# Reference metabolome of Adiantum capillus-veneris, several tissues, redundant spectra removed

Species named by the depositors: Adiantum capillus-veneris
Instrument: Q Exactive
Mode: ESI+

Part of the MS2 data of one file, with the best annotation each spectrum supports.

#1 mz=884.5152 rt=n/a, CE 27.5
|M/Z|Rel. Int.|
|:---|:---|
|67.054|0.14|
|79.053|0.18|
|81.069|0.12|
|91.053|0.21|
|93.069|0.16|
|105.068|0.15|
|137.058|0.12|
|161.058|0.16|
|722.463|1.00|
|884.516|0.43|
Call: Not annotated.

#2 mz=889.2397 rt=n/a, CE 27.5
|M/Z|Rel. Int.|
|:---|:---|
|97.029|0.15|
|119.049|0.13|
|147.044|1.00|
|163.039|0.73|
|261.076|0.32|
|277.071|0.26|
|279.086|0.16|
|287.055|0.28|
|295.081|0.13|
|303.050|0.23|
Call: The ion is C41H45O22+. Class: Flavonoids.
Fragment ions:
97.029 = C5H5O2+
119.049 = C8H7O+
147.044 = C9H7O2+
163.039 = C9H7O3+
261.076 = C14H13O5+
277.071 = C14H13O6+
279.086 = C14H15O6+
287.055 = C15H11O6+
295.081 = C14H15O7+
303.050 = C15H11O7+

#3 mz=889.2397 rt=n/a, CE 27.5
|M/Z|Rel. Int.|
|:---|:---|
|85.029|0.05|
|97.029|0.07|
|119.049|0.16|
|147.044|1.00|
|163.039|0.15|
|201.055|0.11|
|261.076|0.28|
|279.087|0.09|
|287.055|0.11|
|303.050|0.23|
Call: The ion is C41H45O22+. Class: Flavonoids.
Fragment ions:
85.029 = C4H5O2+
97.029 = C5H5O2+
119.049 = C8H7O+
147.044 = C9H7O2+
163.039 = C9H7O3+
201.055 = C12H9O3+
261.076 = C14H13O5+
279.087 = C14H15O6+
287.055 = C15H11O6+
303.050 = C15H11O7+

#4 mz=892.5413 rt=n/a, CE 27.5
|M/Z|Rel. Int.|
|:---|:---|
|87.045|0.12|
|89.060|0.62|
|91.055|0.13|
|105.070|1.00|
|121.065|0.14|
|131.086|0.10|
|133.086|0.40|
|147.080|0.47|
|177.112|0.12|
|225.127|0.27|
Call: Likely formula C48H74O14 ([M+NH4]+, ion C48H78NO14+). Class: Benzene and substituted derivatives.
Possible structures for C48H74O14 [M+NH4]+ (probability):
CC(c1ccccc1)c1ccc(OCCOCCOCCOCCOCCOCCOCCOCCOCCOCCOCCOCCOCCO)c(C(C)c2ccccc2)c1 30%
none of these 70%
Fragment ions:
87.045 = C4H7O2+
91.055 = C7H7+
105.070 = C8H9+
121.065 = C8H9O+
131.086 = C10H11+
147.080 = C10H11O+
225.127 = C16H17O+

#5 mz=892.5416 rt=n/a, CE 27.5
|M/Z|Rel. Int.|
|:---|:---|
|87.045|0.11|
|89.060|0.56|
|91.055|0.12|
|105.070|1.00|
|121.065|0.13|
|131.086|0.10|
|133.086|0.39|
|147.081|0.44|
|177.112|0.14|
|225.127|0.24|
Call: Likely formula C48H74O14 ([M+NH4]+, ion C48H78NO14+). Class: Benzene and substituted derivatives.
Possible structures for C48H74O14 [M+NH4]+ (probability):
CC(c1ccccc1)c1ccc(OCCOCCOCCOCCOCCOCCOCCOCCOCCOCCOCCOCCOCCO)c(C(C)c2ccccc2)c1 30%
none of these 70%
Fragment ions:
87.045 = C4H7O2+
91.055 = C7H7+
105.070 = C8H9+
121.065 = C8H9O+
131.086 = C10H11+
147.081 = C10H11O+
225.127 = C16H17O+
